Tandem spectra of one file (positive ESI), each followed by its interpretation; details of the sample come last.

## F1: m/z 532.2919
126.022 (I=577) C2H8NO3S+
159.117 (I=144) C12H15+
197.132 (I=190) C15H17+
199.149 (I=161)
208.061 (I=320) C10H10NO4+
209.131 (I=277) C16H17+
211.146 (I=213) C16H19+
225.163 (I=169) C17H21+
227.143 (I=317) C16H19O+
235.147 (I=165) C18H19+
253.157 (I=242) C18H21O+
317.225 (I=437) C24H29+
335.234 (I=999) C24H31O+ (loss of C2H15NO7S)
336.239 (I=237)
353.243 (I=238) C24H33O2+ (loss of C2H13NO6S)
460.249 (I=545) C26H38NO4S+ (loss of H8O4)
461.259 (I=136) C23H41O7S+ (loss of C3H5NO)
478.261 (I=193) C26H40NO5S+ (loss of 3 H2O)
Annotation: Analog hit: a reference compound | CC(CCC(=O)NCCS(=O)(=O)O)C1CCC2C3C(O)CC4CC(=O)CCC4(C)C3CC(O)C12C | [M+H]+ | delta +18.0106 | +H2O. (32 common, 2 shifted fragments) Ion formula C26H46NO8S+. Likely change: water added: a hydrated form, or a less dehydrated ion of the same compound. Treat the relationship as a lead only. tR 210 s.

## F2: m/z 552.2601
147.118 (I=54) C11H15+
148.004 (I=999)
150.003 (I=70) C3H4NO6+
163.114 (I=60) C8H19OS+
229.154 (I=55) C14H22NaO+
288.128 (I=126) C13H22NO4S+
333.219 (I=69)
351.214 (I=51)
391.227 (I=58)
409.237 (I=297)
410.231 (I=56)
427.240 (I=703)
428.249 (I=177) C22H38NO5S+ (loss of C4H5NaO3)
516.222 (I=52)
534.250 (I=222) C26H41NNaO7S+ (loss of H2O)
535.261 (I=61)
550.217 (I=89)
552.260 (I=231) C26H43NNaO8S+ (precursor)
Annotation: Composition C26H43NNaO8S+; not identified further. Likely class: Steroids and steroid derivatives. tR 218 s.

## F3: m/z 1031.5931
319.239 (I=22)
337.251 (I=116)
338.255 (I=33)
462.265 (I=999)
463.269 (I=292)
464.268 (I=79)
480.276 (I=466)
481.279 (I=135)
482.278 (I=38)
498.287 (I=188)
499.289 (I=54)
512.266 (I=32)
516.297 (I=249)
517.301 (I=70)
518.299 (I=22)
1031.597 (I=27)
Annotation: Composition C52H91N2O14S2+; not identified further. Likely class: Steroids and steroid derivatives. tR 222 s.
Structure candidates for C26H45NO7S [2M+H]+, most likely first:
Taurocholic acid, CC(CCC(=O)NCCS(=O)(=O)O)C1CCC2C3C(O)CC4CC(O)CCC4(C)C3CC(O)C12C 30%
CC1CC(O)CC2CC(O)C3C(CC(O)C4(C)C(C(C)CCC(=O)NCCS(=O)(=O)O)CCC34)C12 3%
something else 67%

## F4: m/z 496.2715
126.022 (I=190) C2H8NO3S+
183.118 (I=101)
199.147 (I=179) C15H19+
208.066 (I=116)
209.132 (I=183) C16H17+
225.162 (I=171) C17H21+
227.141 (I=384) C16H19O+
228.146 (I=105)
235.149 (I=162)
253.157 (I=240) C18H21O+
317.226 (I=376)
318.228 (I=96)
335.235 (I=999) C24H31O+ (loss of C2H11NO5S)
336.237 (I=248)
353.246 (I=395) C24H33O2+ (loss of C2H9NO4S)
354.248 (I=112)
460.253 (I=263) C26H38NO4S+ (loss of 2 H2O)
478.261 (I=147) C26H40NO5S+ (loss of H2O)
Annotation: Composition C26H42NO6S+; not identified further. Likely class: Steroids and steroid derivatives. tR 227 s.

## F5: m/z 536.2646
148.004 (I=880)
227.143 (I=90)
335.236 (I=313)
336.239 (I=175)
337.246 (I=94)
353.252 (I=97)
375.230 (I=89)
393.240 (I=120)
411.250 (I=999)
412.250 (I=285)
460.239 (I=72) C22H38NO7S+ (loss of C4H5Na)
461.242 (I=74)
462.251 (I=71)
478.265 (I=102) C26H40NO5S+ (loss of H3NaO2)
500.242 (I=94)
516.212 (I=96)
518.262 (I=177)
534.217 (I=207)
Annotation: Composition C26H43NNaO7S+; not identified further. Likely class: Steroids and steroid derivatives. tR 234 s.

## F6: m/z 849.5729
335.233 (I=150) C24H31O+
353.244 (I=635) C24H33O2+
354.247 (I=171)
355.257 (I=113)
371.257 (I=686) C24H35O3+
372.259 (I=212)
373.270 (I=75) C24H37O3+
385.244 (I=76) C17H37O9+
385.267 (I=70)
387.251 (I=68) C24H35O4+
389.266 (I=999) C24H37O4+
390.269 (I=293)
403.278 (I=103)
407.276 (I=151)
425.284 (I=69)
443.237 (I=75)
445.256 (I=88)
447.271 (I=353)
Annotation: Composition C48H81O12+; not identified further. Likely class: Steroids and steroid derivatives. tR 286 s.

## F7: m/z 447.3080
133.101 (I=365) C10H13+
143.087 (I=379) C11H11+
145.100 (I=539) C11H13+
147.115 (I=509) C11H15+
159.117 (I=709) C12H15+
161.130 (I=331)
173.131 (I=460) C13H17+
185.133 (I=370) C14H17+
187.147 (I=381) C14H19+
199.146 (I=354) C15H19+
213.162 (I=435) C16H21+
239.178 (I=328) C18H23+
251.177 (I=385)
253.193 (I=857) C19H25+ (loss of C8H18O5)
255.214 (I=410)
353.242 (I=408)
411.289 (I=462) C27H39O3+ (loss of 2 H2O)
429.297 (I=999) C27H41O4+ (loss of H2O)
Annotation: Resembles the [M+H-2H2O]+ spectrum of Anhydroscymnol (CC(CCC1OCC1CO)C1CCC2C3C(O)CC4CC(O)CCC4(C)C3CC(O)C12C, m/z 415.3207); the precursor differs by +O2. (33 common, 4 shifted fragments) Ion formula C27H43O5+. Probably two more oxygens; the site is not known. The link is tentative. tR 288 s.

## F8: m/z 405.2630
121.101 (I=327) C9H13+
133.103 (I=406) C10H13+
135.119 (I=465)
143.086 (I=308) C11H11+
145.104 (I=347)
159.117 (I=460) C12H15+
169.100 (I=311) C13H13+
173.134 (I=590) C13H17+
185.129 (I=300)
187.148 (I=270) C14H19+
199.145 (I=461)
213.137 (I=283)
213.163 (I=389) C16H21+ (loss of C8H16O5)
231.139 (I=260) C15H19O2+ (loss of C9H18O3)
305.226 (I=295) C23H29+ (loss of CH8O5)
323.237 (I=999) C23H31O+ (loss of CH6O4)
324.239 (I=284)
341.246 (I=761) C23H33O2+ (loss of CH2O2 + H2O)
Annotation: Composition C24H37O5+; not identified further. tR 331 s.
Structure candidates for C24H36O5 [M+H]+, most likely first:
lovastatin, CCC(C)C(=O)OC1CC(C)C=C2C=CC(C)C(CCC3CC(O)CC(=O)O3)C21 26%
something else 74%

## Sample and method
Source given for the study: animalia
Instrument: maXis
Preparation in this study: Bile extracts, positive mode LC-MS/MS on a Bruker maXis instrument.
Method: positive mode LC-MS/MS, maXis
Material: bile
Dataset: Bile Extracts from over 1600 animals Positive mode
Keywords: Bile Acids, Animals, Bile Salts
MassIVE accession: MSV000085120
